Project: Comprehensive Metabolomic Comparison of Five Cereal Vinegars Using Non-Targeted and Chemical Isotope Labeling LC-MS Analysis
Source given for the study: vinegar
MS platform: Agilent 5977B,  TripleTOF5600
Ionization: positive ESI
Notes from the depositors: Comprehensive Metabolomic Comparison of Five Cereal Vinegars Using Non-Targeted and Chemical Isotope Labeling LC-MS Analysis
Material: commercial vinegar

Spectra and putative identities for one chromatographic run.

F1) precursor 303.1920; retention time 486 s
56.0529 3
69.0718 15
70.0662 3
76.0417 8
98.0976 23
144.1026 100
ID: Ion C14H27N2O5+, likely [M+H]+ of C14H26N2O5; structure open. Likely class: Carboxylic acids and derivatives.
Fragment ions: 98.0976: C6H12N+; 144.1026: C7H14NO2+ (loss of C7H13NO3)

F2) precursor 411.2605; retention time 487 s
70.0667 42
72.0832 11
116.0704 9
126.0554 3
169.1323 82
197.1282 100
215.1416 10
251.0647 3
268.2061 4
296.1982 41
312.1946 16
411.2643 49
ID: Ion C20H35N4O5+, likely [M+H]+ of C20H34N4O5; structure open.
Fragment ions: 116.0704: C5H10NO2+; 197.1282: C10H17N2O2+; 268.2061: C19H26N+ (loss of CH9N3O5); 296.1982: C15H26N3O3+ (loss of C5H9NO2); 411.2643: C20H35N4O5+ precursor
Candidates for C20H34N4O5 [M+H]+, with the chance of each: CC(C)C(N)C(=O)N1CCCC1C(=O)NC(C(=O)N1CCCC1C(=O)O)C(C)C (in silico) (0.21); Pro-Val-Val-Pro, CC(C)C(NC(=O)C1CCCN1)C(=O)NC(C(=O)N1CCCC1C(=O)O)C(C)C (0.04); none of these (0.75)

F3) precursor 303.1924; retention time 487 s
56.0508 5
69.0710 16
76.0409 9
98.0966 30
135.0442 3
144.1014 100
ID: Ion C14H27N2O5+, likely [M+H]+ of C14H26N2O5; structure open.
Fragment ions: 69.0710: C5H9+; 98.0966: C6H12N+; 144.1014: C7H14NO2+ (loss of C7H13NO3)

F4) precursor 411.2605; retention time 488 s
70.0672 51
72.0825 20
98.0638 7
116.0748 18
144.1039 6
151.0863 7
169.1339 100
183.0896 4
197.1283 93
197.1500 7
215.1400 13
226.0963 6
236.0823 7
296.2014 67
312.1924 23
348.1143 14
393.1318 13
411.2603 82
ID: Ion C20H35N4O5+, likely [M+H]+ of C20H34N4O5; structure open.
Fragment ions: 151.0863: C8H11N2O+; 169.1339: C9H17N2O+; 197.1283: C10H17N2O2+; 215.1400: C10H19N2O3+ (loss of C10H16N2O2); 226.0963: C13H12N3O+ (loss of C7H23NO4); 296.2014: C18H24N4+•; 312.1924: C15H26N3O4+ (loss of C5H9NO); 411.2603: C20H35N4O5+ precursor
Candidates for C20H34N4O5 [M+H]+, with the chance of each: CC(C)C(N)C(=O)N1CCCC1C(=O)NC(C(=O)N1CCCC1C(=O)O)C(C)C (in silico) (0.21); Pro-Val-Val-Pro, CC(C)C(NC(=O)C1CCCN1)C(=O)NC(C(=O)N1CCCC1C(=O)O)C(C)C (0.04); none of these (0.75)

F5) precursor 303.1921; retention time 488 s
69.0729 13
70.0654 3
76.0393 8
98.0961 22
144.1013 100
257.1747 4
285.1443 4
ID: Ion C14H27N2O5+, likely [M+H]+ of C14H26N2O5; structure open. Likely class: Carboxylic acids and derivatives.
Fragment ions: 76.0393: C2H6NO2+; 98.0961: C6H12N+; 144.1013: C7H14NO2+ (loss of C7H13NO3)

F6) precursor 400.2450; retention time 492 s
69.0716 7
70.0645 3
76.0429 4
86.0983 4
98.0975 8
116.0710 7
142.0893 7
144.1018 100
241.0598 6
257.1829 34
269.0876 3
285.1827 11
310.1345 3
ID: Ion C19H34N3O6+, likely [M+H]+ of C19H33N3O6; structure open.
Fragment ions: 98.0975: C6H12N+; 116.0710: C5H10NO2+; 144.1018: C7H14NO2+; 285.1827: C14H25N2O4+ (loss of C5H9NO2)

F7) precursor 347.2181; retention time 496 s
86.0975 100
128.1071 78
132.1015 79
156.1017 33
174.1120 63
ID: Composition C16H31N2O6+; not identified further.
Fragment ions: 86.0975: C5H12N+; 128.1071: C7H14NO+; 132.1015: C6H14NO2+; 156.1017: C8H14NO2+ (loss of C8H17NO4); 174.1120: C8H16NO3+ (loss of C8H15NO3)

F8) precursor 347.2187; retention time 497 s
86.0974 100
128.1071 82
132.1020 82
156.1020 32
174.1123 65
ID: Composition C16H31N2O6+; not identified further.
Fragment ions: 86.0974: C5H12N+; 128.1071: C7H14NO+; 132.1020: C6H14NO2+; 156.1020: C8H14NO2+ (loss of C8H17NO4); 174.1123: C8H16NO3+ (loss of C8H15NO3)

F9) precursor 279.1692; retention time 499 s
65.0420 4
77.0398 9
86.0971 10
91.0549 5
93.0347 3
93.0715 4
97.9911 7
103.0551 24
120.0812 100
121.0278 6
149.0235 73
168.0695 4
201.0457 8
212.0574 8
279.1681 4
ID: Ion C15H23N2O3+, likely [M+H]+ of C15H22N2O3; structure open.
Fragment ions: 77.0398: C6H5+; 86.0971: C5H12N+ (loss of C10H11NO3); 91.0549: C7H7+ (loss of C8H16N2O3); 103.0551: C8H7+ (loss of C7H16N2O3); 120.0812: C8H10N+ (loss of C7H13NO3); 121.0278: C7H5O2+ (loss of C8H18N2O); 149.0235: C8H5O3+ (loss of C7H18N2); 279.1681: C15H23N2O3+ precursor
Candidates for C15H22N2O3 [M+H]+, with the chance of each: H-Leu-Phe-OH, CC(C)CC(N)C(=O)NC(Cc1ccccc1)C(=O)O (0.05); H-Phe-Leu-OH, CC(C)CC(NC(=O)C(N)Cc1ccccc1)C(=O)O (0.05); none of these (0.90)

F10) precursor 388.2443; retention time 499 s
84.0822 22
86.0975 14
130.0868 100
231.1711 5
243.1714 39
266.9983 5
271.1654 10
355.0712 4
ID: Ion C18H34N3O6+, likely [M+H]+ of C18H33N3O6; structure open.
Fragment ions: 86.0975: C5H12N+; 130.0868: C6H12NO2+; 231.1711: C11H23N2O3+ (loss of C7H11NO3); 243.1714: C12H23N2O3+ (loss of C6H11NO3); 271.1654: C13H23N2O4+ (loss of C5H11NO2)

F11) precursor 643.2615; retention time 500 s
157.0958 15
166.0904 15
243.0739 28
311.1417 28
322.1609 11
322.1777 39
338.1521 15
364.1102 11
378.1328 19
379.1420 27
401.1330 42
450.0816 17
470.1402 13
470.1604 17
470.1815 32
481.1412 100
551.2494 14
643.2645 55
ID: Unknown.

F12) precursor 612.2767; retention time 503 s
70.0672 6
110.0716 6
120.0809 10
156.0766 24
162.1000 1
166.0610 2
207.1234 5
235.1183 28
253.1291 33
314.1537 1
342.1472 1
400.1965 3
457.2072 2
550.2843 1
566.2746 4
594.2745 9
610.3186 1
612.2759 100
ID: Ion C29H38N7O8+, likely [M+H]+ of C29H37N7O8; structure open.
Fragment ions: 110.0716: C5H8N3+; 120.0809: C8H10N+; 156.0766: C6H10N3O2+; 166.0610: C7H8N3O2+; 566.2746: C28H36N7O6+ (loss of CH2O2); 612.2759: C29H38N7O8+ precursor

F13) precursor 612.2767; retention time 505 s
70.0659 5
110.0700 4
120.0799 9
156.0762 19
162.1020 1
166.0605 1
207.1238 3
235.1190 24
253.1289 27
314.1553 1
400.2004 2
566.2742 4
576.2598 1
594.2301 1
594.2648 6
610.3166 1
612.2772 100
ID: Ion C29H38N7O8+, likely [M+H]+ of C29H37N7O8; structure open.
Fragment ions: 70.0659: C4H8N+; 120.0799: C8H10N+; 156.0762: C6H10N3O2+; 162.1020: C9H12N3+; 166.0605: C7H8N3O2+; 566.2742: C28H36N7O6+ (loss of CH2O2); 576.2598: C29H34N7O6+ (loss of 2 H2O); 594.2648: C29H36N7O7+ (loss of H2O); 612.2772: C29H38N7O8+ precursor

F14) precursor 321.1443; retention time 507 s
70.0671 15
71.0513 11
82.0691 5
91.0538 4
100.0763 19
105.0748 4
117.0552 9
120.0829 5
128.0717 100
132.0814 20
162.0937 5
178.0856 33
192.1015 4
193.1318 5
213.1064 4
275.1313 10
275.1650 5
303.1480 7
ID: Ion C16H21N2O5+, likely [M+H]+ of C16H20N2O5; structure open. Likely class: Carboxylic acids and derivatives.
Fragment ions: 91.0538: C7H7+; 100.0763: C5H10NO+; 117.0552: C5H9O3+; 128.0717: C6H10NO2+ (loss of C10H11NO3); 132.0814: C9H10N+ (loss of C7H11NO5); 178.0856: C10H12NO2+ (loss of C6H9NO3)
Candidates for C16H20N2O5 [M+H]+, with the chance of each: O=C(CN1CCCC1C(=O)O)NC(Cc1ccccc1)C(=O)O (in silico) (0.19); none of these (0.81)

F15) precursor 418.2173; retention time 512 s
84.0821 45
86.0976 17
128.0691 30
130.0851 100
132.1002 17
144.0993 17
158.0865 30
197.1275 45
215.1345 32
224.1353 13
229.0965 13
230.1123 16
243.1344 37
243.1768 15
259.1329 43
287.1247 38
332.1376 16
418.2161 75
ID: Not annotated.

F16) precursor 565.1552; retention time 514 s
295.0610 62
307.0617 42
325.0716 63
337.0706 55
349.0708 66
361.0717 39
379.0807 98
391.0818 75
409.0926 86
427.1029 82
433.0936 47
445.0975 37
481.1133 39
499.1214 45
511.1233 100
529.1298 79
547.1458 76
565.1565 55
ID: C26H28O14, seen as [M+H]+. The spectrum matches Isoschaftoside, O=c1cc(-c2ccc(O)cc2)oc2c(C3OC(CO)C(O)C(O)C3O)c(O)c(C3OCC(O)C(O)C3O)c(O)c12 (MSI level 2). Ambiguous: Schaftoside (O=c1cc(-c2ccc(O)cc2)oc2c(C3OCC(O)C(O)C3O)c(O)c(C3OC(CO)C(O)C(O)C3O)c(O)c12) fits too.
Fragment ions: 295.0610: C17H11O5+; 307.0617: C18H11O5+; 325.0716: C18H13O6+; 337.0706: C19H13O6+; 427.1029: C22H19O9+ (loss of C4H10O5); 433.0936: C24H17O8+ (loss of C2H12O6); 445.0975: C18H21O13+ (loss of C8H8O); 481.1133: C25H21O10+ (loss of CH8O4); 499.1214: C25H23O11+ (loss of CH6O3); 511.1233: C26H23O11+ (loss of 3 H2O); 547.1458: C26H27O13+ (loss of H2O); 565.1565: C26H29O14+ precursor

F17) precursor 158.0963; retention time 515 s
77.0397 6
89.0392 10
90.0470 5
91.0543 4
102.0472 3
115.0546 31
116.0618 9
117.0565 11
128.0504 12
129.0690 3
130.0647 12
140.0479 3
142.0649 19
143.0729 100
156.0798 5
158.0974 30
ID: Composition C11H12N+; not identified further. Possibly formed in the source.
Fragment ions: 77.0397: C6H5+ (loss of C5H7N); 89.0392: C7H5+ (loss of C4H7N); 115.0546: C9H7+ (loss of C2H5N); 117.0565: C8H7N+•; 128.0504: C9H6N+ (loss of C2H6); 130.0647: C9H8N+ (loss of C2H4); 142.0649: C10H8N+ (loss of CH4); 143.0729: C10H9N+•; 158.0974: C11H12N+ precursor

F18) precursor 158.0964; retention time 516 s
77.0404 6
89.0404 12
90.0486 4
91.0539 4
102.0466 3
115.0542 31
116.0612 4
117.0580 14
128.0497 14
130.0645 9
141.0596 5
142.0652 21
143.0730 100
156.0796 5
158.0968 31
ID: Composition C11H12N+; not identified further. Possibly formed in the source.
Fragment ions: 115.0542: C9H7+ (loss of C2H5N); 117.0580: C8H7N+•; 128.0497: C9H6N+ (loss of C2H6); 130.0645: C9H8N+ (loss of C2H4); 142.0652: C10H8N+ (loss of CH4); 143.0730: C10H9N+•; 158.0968: C11H12N+ precursor

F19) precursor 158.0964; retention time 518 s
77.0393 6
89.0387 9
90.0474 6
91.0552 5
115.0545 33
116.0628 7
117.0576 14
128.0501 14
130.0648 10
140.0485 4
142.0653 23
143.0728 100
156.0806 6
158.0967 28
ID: Composition C11H12N+; not identified further. Possibly formed in the source.
Fragment ions: 77.0393: C6H5+ (loss of C5H7N); 89.0387: C7H5+ (loss of C4H7N); 91.0552: C7H7+ (loss of C4H5N); 115.0545: C9H7+ (loss of C2H5N); 117.0576: C8H7N+•; 128.0501: C9H6N+ (loss of C2H6); 130.0648: C9H8N+ (loss of C2H4); 142.0653: C10H8N+ (loss of CH4); 143.0728: C10H9N+•; 158.0967: C11H12N+ precursor

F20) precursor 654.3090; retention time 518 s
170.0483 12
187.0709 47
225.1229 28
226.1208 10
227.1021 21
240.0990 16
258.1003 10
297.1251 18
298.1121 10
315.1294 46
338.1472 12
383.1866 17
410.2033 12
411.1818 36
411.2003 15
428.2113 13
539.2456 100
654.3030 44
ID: No annotation.

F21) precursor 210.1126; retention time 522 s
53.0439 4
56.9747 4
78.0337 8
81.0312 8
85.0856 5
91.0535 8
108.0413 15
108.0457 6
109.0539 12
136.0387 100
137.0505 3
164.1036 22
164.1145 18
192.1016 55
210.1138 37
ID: Ion C11H16NO3+, likely [M+H]+ of C11H15NO3; structure open.
Fragment ions: 78.0337: C5H4N+ (loss of C6H12O3); 91.0535: C7H7+ (loss of C4H9NO3); 108.0457: C6H6NO+ (loss of C5H10O2); 136.0387: C7H6NO2+ (loss of C4H10O); 192.1016: C11H14NO2+ (loss of H2O); 210.1138: C11H16NO3+ precursor
Candidates for C11H15NO3 [M+H]+, with the chance of each: 3-(butylamino)-4-hydroxybenzoic acid, CCCCNc1cc(C(=O)O)ccc1O (0.10); none of these (0.90)

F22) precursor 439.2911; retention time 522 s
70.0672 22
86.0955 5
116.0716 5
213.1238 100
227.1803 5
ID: Ion C22H39N4O5+, likely [M+H]+ of C22H38N4O5; structure open.
Fragment ions: 86.0955: C5H12N+; 116.0716: C5H10NO2+; 213.1238: C10H17N2O3+; 227.1803: C17H23+
Candidates for C22H38N4O5 [M+H]+, with the chance of each: CCC(C)C(N)C(=O)NC(CC(C)C)C(=O)N1CCCC1C(=O)N1CCCC1C(=O)O (0.06); CCC(C)C(NC(=O)C(N)CC(C)C)C(=O)N1CCCC1C(=O)N1CCCC1C(=O)O (in silico) (0.04); CCC(C)C(N)C(=O)NC(C(=O)N1CCCC1C(=O)N1CCCC1C(=O)O)C(C)CC (in silico) (0.03); CC(C)CC(N)C(=O)NC(CC(C)C)C(=O)N1CCCC1C(=O)N1CCCC1C(=O)O (in silico) (0.03); none of these (0.84)

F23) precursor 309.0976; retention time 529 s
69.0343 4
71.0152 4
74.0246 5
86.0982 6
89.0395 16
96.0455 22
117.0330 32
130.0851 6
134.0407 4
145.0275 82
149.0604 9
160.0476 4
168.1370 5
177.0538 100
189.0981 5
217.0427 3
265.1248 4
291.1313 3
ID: Composition C15H17O7+; not identified further.
Fragment ions: 69.0343: C4H5O+; 89.0395: C7H5+; 117.0330: C8H5O+ (loss of C7H12O6); 145.0275: C9H5O2+ (loss of C6H12O5); 149.0604: C9H9O2+ (loss of C6H8O5); 177.0538: C10H9O3+ (loss of C5H8O4)

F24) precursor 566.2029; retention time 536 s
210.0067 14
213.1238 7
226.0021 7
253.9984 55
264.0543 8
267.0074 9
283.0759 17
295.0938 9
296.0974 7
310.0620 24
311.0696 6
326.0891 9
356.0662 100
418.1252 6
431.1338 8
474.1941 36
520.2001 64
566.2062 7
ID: No confident match or formula.

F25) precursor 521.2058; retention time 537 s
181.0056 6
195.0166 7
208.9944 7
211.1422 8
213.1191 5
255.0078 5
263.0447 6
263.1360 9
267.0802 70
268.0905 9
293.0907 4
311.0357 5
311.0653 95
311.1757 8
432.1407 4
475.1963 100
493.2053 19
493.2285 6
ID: No confident match or formula.

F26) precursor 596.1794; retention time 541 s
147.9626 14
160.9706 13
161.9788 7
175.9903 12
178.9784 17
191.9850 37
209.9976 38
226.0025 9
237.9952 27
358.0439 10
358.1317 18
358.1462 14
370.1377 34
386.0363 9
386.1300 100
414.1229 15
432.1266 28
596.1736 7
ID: No confident match or formula.

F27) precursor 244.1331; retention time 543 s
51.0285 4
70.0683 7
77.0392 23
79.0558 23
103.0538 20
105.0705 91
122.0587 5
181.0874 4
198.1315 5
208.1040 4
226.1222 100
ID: Ion C15H18NO2+, likely [M+H]+ of C15H17NO2; structure open.
Fragment ions: 77.0392: C6H5+ (loss of C9H13NO2); 103.0538: C8H7+ (loss of C7H11NO2); 105.0705: C8H9+ (loss of C7H9NO2); 226.1222: C15H16NO+ (loss of H2O)

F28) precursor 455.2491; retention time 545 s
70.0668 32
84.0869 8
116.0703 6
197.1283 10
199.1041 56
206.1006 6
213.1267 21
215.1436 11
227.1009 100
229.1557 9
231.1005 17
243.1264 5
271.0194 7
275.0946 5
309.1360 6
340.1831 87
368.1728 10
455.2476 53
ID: Ion C21H35N4O7+, likely [M+H]+ of C21H34N4O7; structure open.
Fragment ions: 116.0703: C5H10NO2+; 197.1283: C10H17N2O2+; 199.1041: C4H15N4O5+; 213.1267: C15H17O+; 215.1436: C15H19O+; 229.1557: C11H21N2O3+; 368.1728: C18H26NO7+ (loss of C3H9N3); 455.2476: C21H35N4O7+ precursor
Candidates for C21H34N4O7 [M+H]+, with the chance of each: CCC(C)C(NC(=O)C(CCC(=O)O)NC(=O)C1CCCN1)C(=O)N1CCCC1C(=O)O (in silico) (0.07); CC(C)CC(NC(=O)C(CCC(=O)O)NC(=O)C1CCCN1)C(=O)N1CCCC1C(=O)O (in silico) (0.04); none of these (0.89)

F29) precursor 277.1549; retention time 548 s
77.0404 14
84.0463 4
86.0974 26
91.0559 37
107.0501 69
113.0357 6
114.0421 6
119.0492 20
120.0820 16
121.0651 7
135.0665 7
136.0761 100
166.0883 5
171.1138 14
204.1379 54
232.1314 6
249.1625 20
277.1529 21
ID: Level 3: C15H20N2O3 | [M+H]+ | Cyclo(Tyr-Leu) or isomer | CC(C)CC1NC(=O)C(Cc2ccc(O)cc2)NC1=O.
Fragment ions: 86.0974: C5H12N+ (loss of C10H9NO3); 107.0501: C7H7O+ (loss of C8H14N2O2); 113.0357: C4H5N2O2+ (loss of C11H16O); 119.0492: C8H7O+ (loss of C7H14N2O2); 121.0651: C8H9O+ (loss of C7H12N2O2); 136.0761: C8H10NO+ (loss of C7H11NO2); 171.1138: C8H15N2O2+ (loss of C7H6O); 204.1379: C13H18NO+ (loss of C2H3NO2); 277.1529: C15H21N2O3+ precursor
